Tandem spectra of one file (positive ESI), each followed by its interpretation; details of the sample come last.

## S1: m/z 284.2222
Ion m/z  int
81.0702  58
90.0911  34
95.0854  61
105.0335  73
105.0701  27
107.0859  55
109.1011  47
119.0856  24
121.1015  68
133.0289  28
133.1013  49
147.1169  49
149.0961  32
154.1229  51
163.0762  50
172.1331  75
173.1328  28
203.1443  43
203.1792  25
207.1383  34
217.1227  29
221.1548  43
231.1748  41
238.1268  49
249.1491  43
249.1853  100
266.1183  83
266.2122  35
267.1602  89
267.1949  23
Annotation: Composition C16H30NO3+; not identified further. Retention time: 9.2 min.
Peaks:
  267.1949 C16H27O3+ loss of NH3
  266.2122 C16H28NO2+ loss of H2O
  249.1853 C16H25O2+ loss of H2O + NH3
  231.1748 C16H23O+ loss of 2 H2O + NH3
  207.1383 C13H19O2+ loss of C3H11NO
  203.1792 C15H23+ loss of CH7NO3
  173.1328 C13H17+
  172.1331 C9H18NO2+
  154.1229 C9H16NO+
  149.0961 C10H13O+
  147.1169 C11H15+
  133.1013 C10H13+
  121.1015 C9H13+
  119.0856 C9H11+
  109.1011 C8H13+
  107.0859 C8H11+
  105.0701 C8H9+
  105.0335 C7H5O+
  95.0854 C7H11+
  81.0702 C6H9+

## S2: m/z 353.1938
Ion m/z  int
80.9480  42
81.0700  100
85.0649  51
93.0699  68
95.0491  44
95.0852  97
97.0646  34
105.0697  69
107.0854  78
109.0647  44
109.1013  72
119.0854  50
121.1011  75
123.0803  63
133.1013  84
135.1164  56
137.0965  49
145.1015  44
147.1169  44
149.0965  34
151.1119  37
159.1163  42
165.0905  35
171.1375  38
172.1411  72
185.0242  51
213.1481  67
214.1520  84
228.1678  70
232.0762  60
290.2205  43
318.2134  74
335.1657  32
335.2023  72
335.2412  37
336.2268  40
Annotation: C17H30NaO6+; most likely C17H30O6 as [M+Na]+. No structure assigned. This ion alone may not settle the call. Retention time: 9.9 min.
Peaks:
  213.1481 C12H21O3+
  171.1375 C10H19O2+
  165.0905 C10H13O2+
  159.1163 C12H15+
  151.1119 C10H15O+
  149.0965 C10H13O+
  147.1169 C11H15+
  145.1015 C11H13+
  137.0965 C9H13O+
  135.1164 C10H15+
  133.1013 C10H13+
  123.0803 C8H11O+
  121.1011 C9H13+
  119.0854 C9H11+
  109.1013 C8H13+
  109.0647 C7H9O+
  107.0854 C8H11+
  105.0697 C8H9+
  97.0646 C6H9O+
  95.0852 C7H11+
  95.0491 C6H7O+
  93.0699 C7H9+
  85.0649 C5H9O+
  81.0700 C6H9+

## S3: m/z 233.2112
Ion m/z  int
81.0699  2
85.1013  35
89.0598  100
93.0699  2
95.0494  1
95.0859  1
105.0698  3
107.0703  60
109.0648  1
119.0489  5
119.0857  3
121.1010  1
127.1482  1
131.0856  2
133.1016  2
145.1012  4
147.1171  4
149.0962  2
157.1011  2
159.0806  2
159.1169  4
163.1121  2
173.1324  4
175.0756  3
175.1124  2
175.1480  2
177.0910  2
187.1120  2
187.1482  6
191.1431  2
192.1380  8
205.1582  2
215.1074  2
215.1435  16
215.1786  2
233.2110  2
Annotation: C13H29O3+; most likely C13H28O3 as [M+H]+. No structure assigned. Retention time: 10.1 min.
Peaks:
  233.2110 C13H29O3+ (precursor)
  107.0703 C4H11O3+
  85.1013 C6H13+
Chance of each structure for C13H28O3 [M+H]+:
  0.27 2-(2-nonoxyethoxy)ethanol, CCCCCCCCCOCCOCCO
  0.10 2-[2-(7-methyloctoxy)ethoxy]ethanol, CC(C)CCCCCCOCCOCCO
  0.63 none of these

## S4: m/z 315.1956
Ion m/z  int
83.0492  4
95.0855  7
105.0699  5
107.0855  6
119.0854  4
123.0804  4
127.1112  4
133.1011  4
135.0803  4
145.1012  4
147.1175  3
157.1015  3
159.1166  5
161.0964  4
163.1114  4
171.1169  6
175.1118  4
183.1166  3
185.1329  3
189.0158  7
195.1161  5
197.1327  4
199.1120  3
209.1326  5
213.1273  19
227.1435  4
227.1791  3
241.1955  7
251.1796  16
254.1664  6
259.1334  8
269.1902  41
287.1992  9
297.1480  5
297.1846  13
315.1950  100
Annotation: Level 3: related to the [M+H-H2O]+ ion of 7-hydroxy-1,4a-dimethyl-9-oxo-7-propan-2-yl-2,3,4,4b,5,6,10,10a-octahydrophenanthrene-1-carboxylic acid, CC(C)C1(O)C=C2C(=O)CC3C(C)(C(=O)O)CCCC3(C)C2CC1, with -H2 (-2.0157 Da). 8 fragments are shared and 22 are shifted. That gives C20H27O3+. The formula is firmer than the structure. Retention time: 8.4 min.
Peaks:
  315.1950 C20H27O3+ (precursor)
  297.1846 C20H25O2+ loss of H2O
  269.1902 C19H25O+ loss of CH2O2
  259.1334 C16H19O3+ loss of C4H8
  251.1796 C19H23+ loss of CH2O2 + H2O
  241.1955 C18H25+ loss of C2H2O3
  227.1791 C17H23+ loss of C3H4O3
  227.1435 C16H19O+ loss of C4H8O2
  213.1273 C15H17O+
  209.1326 C16H17+
  199.1120 C14H15O+
  197.1327 C15H17+
  195.1161 C15H15+
  185.1329 C14H17+
  175.1118 C12H15O+
  171.1169 C13H15+
  163.1114 C11H15O+
  161.0964 C11H13O+
  159.1166 C12H15+
  157.1015 C12H13+
  147.1175 C11H15+
  145.1012 C11H13+
  133.1011 C10H13+
  123.0804 C8H11O+
  119.0854 C9H11+
  107.0855 C8H11+
  105.0699 C8H9+
  95.0855 C7H11+

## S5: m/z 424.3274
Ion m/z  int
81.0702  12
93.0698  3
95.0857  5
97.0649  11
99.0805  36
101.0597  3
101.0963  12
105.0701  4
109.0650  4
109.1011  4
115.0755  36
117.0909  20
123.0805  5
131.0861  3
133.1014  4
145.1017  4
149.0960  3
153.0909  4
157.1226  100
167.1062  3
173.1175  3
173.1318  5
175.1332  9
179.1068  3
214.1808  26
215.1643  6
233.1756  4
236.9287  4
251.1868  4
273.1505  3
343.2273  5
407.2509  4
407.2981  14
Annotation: Composition C21H46NO7+; not identified further. Retention time: 9.3 min.
Peaks:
  215.1643 C12H23O3+
  214.1808 C12H24NO2+
  175.1332 C9H19O3+
  173.1318 C13H17+
  157.1226 C9H17O2+
  153.0909 C9H13O2+
  145.1017 C11H13+
  133.1014 C10H13+
  123.0805 C8H11O+
  117.0909 C6H13O2+
  115.0755 C6H11O2+
  109.0650 C7H9O+
  101.0963 C6H13O+
  99.0805 C6H11O+
  97.0649 C6H9O+
  95.0857 C7H11+
  81.0702 C6H9+

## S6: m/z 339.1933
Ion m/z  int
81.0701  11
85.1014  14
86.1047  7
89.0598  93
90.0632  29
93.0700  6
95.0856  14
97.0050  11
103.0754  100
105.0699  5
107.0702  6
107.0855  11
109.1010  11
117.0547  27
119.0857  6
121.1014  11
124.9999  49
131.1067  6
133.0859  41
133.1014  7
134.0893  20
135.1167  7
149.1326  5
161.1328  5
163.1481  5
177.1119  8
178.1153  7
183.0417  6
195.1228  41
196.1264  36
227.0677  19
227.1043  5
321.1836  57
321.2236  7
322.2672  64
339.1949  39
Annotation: Composition C20H28NaO3+; not identified further. This ion alone may not settle the call. Retention time: 10.1 min.
Peaks:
  339.1949 C20H28NaO3+ (precursor)
  321.1836 C20H26NaO2+ loss of H2O
  227.1043 C13H16NaO2+
  227.0677 C12H12NaO3+
  183.0417 C10H8NaO2+
  163.1481 C12H19+
  161.1328 C12H17+
  149.1326 C11H17+
  135.1167 C10H15+
  133.1014 C10H13+
  131.1067 C7H15O2+
  121.1014 C9H13+
  119.0857 C9H11+
  117.0547 C5H9O3+
  109.1010 C8H13+
  107.0855 C8H11+
  107.0702 C4H11O3+
  105.0699 C8H9+
  103.0754 C5H11O2+
  95.0856 C7H11+
  93.0700 C7H9+
  85.1014 C6H13+
  81.0701 C6H9+

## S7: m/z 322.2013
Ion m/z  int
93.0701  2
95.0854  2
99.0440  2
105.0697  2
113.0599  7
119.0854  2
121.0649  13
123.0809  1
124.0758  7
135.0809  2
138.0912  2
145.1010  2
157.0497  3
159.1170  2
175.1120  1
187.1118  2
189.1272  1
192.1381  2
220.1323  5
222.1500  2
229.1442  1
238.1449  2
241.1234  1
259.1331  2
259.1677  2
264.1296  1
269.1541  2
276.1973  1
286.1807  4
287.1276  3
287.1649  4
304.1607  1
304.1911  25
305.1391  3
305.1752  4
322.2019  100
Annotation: Composition C18H28NO4+; not identified further. Retention time: 7.2 min.
Peaks:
  322.2019 C18H28NO4+ (precursor)
  305.1752 C18H25O4+ loss of NH3
  304.1911 C18H26NO3+ loss of H2O
  287.1649 C18H23O3+ loss of H2O + NH3
  286.1807 C18H24NO2+ loss of 2 H2O
  269.1541 C18H21O2+ loss of 2 H2O + NH3
  259.1331 C16H19O3+ loss of C2H9NO
  241.1234 C16H17O2+ loss of C2H11NO2
  238.1449 C13H20NO3+ loss of C5H8O
  229.1442 C12H21O4+ loss of C6H7N
  222.1500 C13H20NO2+
  192.1381 C12H18NO+
  189.1272 C13H17O+
  187.1118 C13H15O+
  175.1120 C12H15O+
  159.1170 C12H15+
  157.0497 C7H9O4+
  145.1010 C11H13+
  138.0912 C8H12NO+
  135.0809 C9H11O+
  124.0758 C7H10NO+
  123.0809 C8H11O+
  121.0649 C8H9O+
  119.0854 C9H11+
  113.0599 C6H9O2+
  105.0697 C8H9+
  99.0440 C5H7O2+
  95.0854 C7H11+
  93.0701 C7H9+

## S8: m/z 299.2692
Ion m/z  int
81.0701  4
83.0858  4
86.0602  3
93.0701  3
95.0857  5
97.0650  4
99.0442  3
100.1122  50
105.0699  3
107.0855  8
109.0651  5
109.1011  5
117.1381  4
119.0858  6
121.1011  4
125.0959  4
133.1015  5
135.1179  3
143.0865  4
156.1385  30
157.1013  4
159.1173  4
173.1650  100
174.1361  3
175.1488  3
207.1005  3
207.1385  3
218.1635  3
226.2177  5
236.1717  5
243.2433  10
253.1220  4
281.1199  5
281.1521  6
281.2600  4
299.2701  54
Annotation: C17H35N2O2+; most likely C17H34N2O2 as [M+H]+. No structure assigned. Retention time: 8.1 min.
Peaks:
  299.2701 C17H35N2O2+ (precursor)
  243.2433 C14H31N2O+ loss of C3H4O
  226.2177 C14H28NO+ loss of C3H7NO
  173.1650 C9H21N2O+
  156.1385 C9H18NO+
  133.1015 C10H13+
  125.0959 C8H13O+
  121.1011 C9H13+
  119.0858 C9H11+
  117.1381 C6H17N2+
  109.1011 C8H13+
  109.0651 C7H9O+
  107.0855 C8H11+
  100.1122 C6H14N+
  97.0650 C6H9O+
  95.0857 C7H11+

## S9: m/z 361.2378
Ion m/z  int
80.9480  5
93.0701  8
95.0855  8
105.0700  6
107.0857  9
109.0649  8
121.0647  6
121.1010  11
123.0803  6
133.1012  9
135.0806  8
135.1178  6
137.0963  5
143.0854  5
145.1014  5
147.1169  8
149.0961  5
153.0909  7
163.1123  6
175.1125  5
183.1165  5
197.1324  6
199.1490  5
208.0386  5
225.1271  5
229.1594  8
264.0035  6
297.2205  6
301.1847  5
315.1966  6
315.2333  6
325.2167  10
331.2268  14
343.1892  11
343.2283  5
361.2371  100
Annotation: Composition C22H33O4+; not identified further. Retention time: 9.2 min.
Peaks:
  361.2371 C22H33O4+ (precursor)
  331.2268 C21H31O3+ loss of CH2O
  325.2167 C22H29O2+ loss of 2 H2O
  315.1966 C20H27O3+ loss of C2H6O
  229.1594 C16H21O+
  199.1490 C15H19+
  197.1324 C15H17+
  183.1165 C14H15+
  175.1125 C12H15O+
  163.1123 C11H15O+
  153.0909 C9H13O2+
  149.0961 C10H13O+
  147.1169 C11H15+
  145.1014 C11H13+
  143.0854 C11H11+
  137.0963 C9H13O+
  135.1178 C10H15+
  135.0806 C9H11O+
  133.1012 C10H13+
  123.0803 C8H11O+
  121.1010 C9H13+
  121.0647 C8H9O+
  109.0649 C7H9O+
  107.0857 C8H11+
  105.0700 C8H9+
  95.0855 C7H11+
  93.0701 C7H9+

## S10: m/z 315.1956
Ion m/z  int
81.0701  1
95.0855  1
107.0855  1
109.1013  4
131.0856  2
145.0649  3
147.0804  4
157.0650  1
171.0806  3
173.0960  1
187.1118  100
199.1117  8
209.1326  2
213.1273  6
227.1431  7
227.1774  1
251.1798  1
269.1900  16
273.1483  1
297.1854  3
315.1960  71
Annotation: [M+H]+ of 1,4a-dimethyl-9-oxo-7-propan-2-yl-3,4,10,10a-tetrahydro-2H-phenanthrene-1-carboxylic acid (C20H26O3); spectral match. CC(C)c1ccc2c(c1)C(=O)CC1C(C)(C(=O)O)CCCC21C. Retention time: 10.2 min.
Peaks:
  315.1960 C20H27O3+ (precursor)
  273.1483 C17H21O3+ loss of C3H6
  269.1900 C19H25O+ loss of CH2O2
  251.1798 C19H23+ loss of CH2O2 + H2O
  227.1431 C16H19O+ loss of C4H8O2
  213.1273 C15H17O+
  209.1326 C16H17+
  199.1117 C14H15O+
  187.1118 C13H15O+
  173.0960 C12H13O+
  171.0806 C12H11O+
  147.0804 C10H11O+
  145.0649 C10H9O+
  131.0856 C10H11+

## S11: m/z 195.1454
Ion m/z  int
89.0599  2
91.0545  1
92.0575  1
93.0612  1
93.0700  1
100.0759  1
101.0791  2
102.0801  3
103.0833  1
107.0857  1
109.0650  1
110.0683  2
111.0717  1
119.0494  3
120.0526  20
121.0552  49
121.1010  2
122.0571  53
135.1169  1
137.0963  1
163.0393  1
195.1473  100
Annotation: Unknown. Retention time: 8.0 min.

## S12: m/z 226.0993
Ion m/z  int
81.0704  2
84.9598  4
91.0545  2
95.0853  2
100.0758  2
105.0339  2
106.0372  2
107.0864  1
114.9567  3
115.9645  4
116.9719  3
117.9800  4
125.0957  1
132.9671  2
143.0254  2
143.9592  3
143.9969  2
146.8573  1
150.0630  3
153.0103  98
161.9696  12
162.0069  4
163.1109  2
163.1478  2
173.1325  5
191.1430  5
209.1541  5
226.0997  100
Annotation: Composition C12H17ClNO+; not identified further. Retention time: 8.3 min.
Peaks:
  226.0997 C12H17ClNO+ (precursor)
  153.0103 C8H6ClO+ loss of C4H11N

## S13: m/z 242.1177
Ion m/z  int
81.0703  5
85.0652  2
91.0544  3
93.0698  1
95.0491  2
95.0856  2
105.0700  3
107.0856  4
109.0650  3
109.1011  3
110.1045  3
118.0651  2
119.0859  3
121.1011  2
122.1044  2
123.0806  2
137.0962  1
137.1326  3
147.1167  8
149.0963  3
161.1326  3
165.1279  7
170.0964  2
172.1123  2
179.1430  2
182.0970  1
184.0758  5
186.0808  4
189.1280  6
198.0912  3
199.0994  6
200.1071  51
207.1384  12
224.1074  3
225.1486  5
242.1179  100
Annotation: Composition C15H16NO2+; not identified further. Retention time: 7.4 min.
Peaks:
  242.1179 C15H16NO2+ (precursor)
  224.1074 C15H14NO+ loss of H2O
  200.1071 C13H14NO+ loss of C2H2O
  199.0994 C13H13NO+•
  198.0912 C13H12NO+ loss of C2H4O
  184.0758 C12H10NO+ loss of C3H6O
  149.0963 C10H13O+ loss of C5H3NO
  123.0806 C8H11O+
  119.0859 C9H11+
  109.0650 C7H9O+
  107.0856 C8H11+
  105.0700 C8H9+
  91.0544 C7H7+
  81.0703 C6H9+

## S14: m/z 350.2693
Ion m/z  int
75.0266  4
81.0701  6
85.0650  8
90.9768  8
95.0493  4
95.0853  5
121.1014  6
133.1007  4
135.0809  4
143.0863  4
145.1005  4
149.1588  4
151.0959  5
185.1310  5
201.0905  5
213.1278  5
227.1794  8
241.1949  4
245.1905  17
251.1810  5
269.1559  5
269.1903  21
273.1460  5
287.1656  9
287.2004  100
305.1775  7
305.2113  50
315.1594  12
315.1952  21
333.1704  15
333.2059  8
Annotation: Composition C21H36NO3+; not identified further. Retention time: 9.0 min.
Peaks:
  305.2113 C19H29O3+ loss of C2H7N
  287.2004 C19H27O2+ loss of C2H9NO
  269.1903 C19H25O+ loss of C2H11NO2
  245.1905 C17H25O+
  241.1949 C18H25+
  145.1005 C11H13+
  143.0863 C11H11+
  135.0809 C9H11O+
  133.1007 C10H13+
  121.1014 C9H13+
  95.0853 C7H11+
  85.0650 C5H9O+
  81.0701 C6H9+

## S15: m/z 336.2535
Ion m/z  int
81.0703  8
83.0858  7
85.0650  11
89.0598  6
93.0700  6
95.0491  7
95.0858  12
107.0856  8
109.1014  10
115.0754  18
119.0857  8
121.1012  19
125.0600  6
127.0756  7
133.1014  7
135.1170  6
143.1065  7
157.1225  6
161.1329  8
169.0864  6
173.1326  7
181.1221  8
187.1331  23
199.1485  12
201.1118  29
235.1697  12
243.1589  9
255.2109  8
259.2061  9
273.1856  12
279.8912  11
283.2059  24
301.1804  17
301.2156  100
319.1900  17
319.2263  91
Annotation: Composition C20H34NO3+; not identified further. Retention time: 9.8 min.
Peaks:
  319.2263 C20H31O3+ loss of NH3
  301.2156 C20H29O2+ loss of H2O + NH3
  283.2059 C20H27O+ loss of 2 H2O + NH3
  273.1856 C18H25O2+ loss of C2H9NO
  259.2061 C18H27O+ loss of C2H7NO2
  255.2109 C19H27+ loss of CH7NO3
  235.1697 C15H23O2+
  187.1331 C10H19O3+
  181.1221 C11H17O2+
  173.1326 C13H17+
  169.0864 C9H13O3+
  161.1329 C12H17+
  157.1225 C9H17O2+
  143.1065 C8H15O2+
  135.1170 C10H15+
  133.1014 C10H13+
  127.0756 C7H11O2+
  125.0600 C7H9O2+
  121.1012 C9H13+
  119.0857 C9H11+
  115.0754 C6H11O2+
  109.1014 C8H13+
  107.0856 C8H11+
  95.0858 C7H11+
  95.0491 C6H7O+
  93.0700 C7H9+
  85.0650 C5H9O+
  83.0858 C6H11+
  81.0703 C6H9+

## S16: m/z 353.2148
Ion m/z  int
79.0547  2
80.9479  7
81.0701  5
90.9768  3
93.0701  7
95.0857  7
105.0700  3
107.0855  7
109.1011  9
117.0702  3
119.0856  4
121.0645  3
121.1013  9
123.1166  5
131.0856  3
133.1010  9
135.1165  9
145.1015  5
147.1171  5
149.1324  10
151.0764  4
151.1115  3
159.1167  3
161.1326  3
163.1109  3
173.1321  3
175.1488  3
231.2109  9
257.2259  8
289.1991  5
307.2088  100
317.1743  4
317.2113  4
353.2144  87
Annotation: C20H33O3S+; most likely C20H32O3S as [M+H]+. No structure assigned. Retention time: 9.1 min.
Peaks:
  353.2144 C20H33O3S+ (precursor)
  307.2088 C19H31OS+ loss of CH2O2
  289.1991 C19H29S+ loss of CH2O2 + H2O
  257.2259 C19H29+ loss of CH4O3S
  231.2109 C17H27+
  151.0764 C9H11O2+
  149.1324 C11H17+
  147.1171 C11H15+
  145.1015 C11H13+
  135.1165 C10H15+
  133.1010 C10H13+
  123.1166 C9H15+
  121.1013 C9H13+
  109.1011 C8H13+
  107.0855 C8H11+
  95.0857 C7H11+
  93.0701 C7H9+
  81.0701 C6H9+

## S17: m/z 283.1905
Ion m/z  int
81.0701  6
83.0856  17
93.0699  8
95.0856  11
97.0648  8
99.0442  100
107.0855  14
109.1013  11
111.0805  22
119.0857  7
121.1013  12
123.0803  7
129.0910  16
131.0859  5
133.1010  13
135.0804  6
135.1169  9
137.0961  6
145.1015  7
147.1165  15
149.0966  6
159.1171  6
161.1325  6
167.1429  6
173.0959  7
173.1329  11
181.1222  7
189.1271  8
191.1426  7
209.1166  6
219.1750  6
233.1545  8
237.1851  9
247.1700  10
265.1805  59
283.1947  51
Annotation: Not annotated. Retention time: 8.4 min.

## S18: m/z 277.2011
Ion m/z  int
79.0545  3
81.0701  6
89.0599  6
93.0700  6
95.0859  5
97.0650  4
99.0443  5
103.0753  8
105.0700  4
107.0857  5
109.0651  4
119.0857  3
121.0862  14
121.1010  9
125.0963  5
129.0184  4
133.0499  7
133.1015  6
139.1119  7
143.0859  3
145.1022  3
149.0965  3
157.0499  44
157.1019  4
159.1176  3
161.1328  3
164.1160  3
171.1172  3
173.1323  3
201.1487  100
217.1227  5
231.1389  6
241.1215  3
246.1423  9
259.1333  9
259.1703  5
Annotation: C14H29O5+; most likely C14H28O5 as [M+H]+. No structure assigned. Retention time: 7.3 min.
Peaks:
  201.1487 C11H21O3+ loss of C3H8O2
  139.1119 C9H15O+
  133.1015 C10H13+
  133.0499 C5H9O4+
  125.0963 C8H13O+
  121.1010 C9H13+
  121.0862 C5H13O3+
  109.0651 C7H9O+
  107.0857 C8H11+
  103.0753 C5H11O2+
  99.0443 C5H7O2+
  95.0859 C7H11+
  93.0700 C7H9+
  89.0599 C4H9O2+
  81.0701 C6H9+
Chance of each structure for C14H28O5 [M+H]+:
  0.13 COCCOCCOC(=O)CCCCCCCCO (in silico)
  0.87 none of these

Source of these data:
Source given for the study: environmental samples
Mass spectrometer: Q Exactive
Study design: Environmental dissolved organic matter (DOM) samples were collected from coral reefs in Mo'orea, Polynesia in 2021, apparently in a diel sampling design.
Setting: coral reef
Material: reef water dissolved organic matter
Project: Moorea2021 Diel PearlJam Recharge
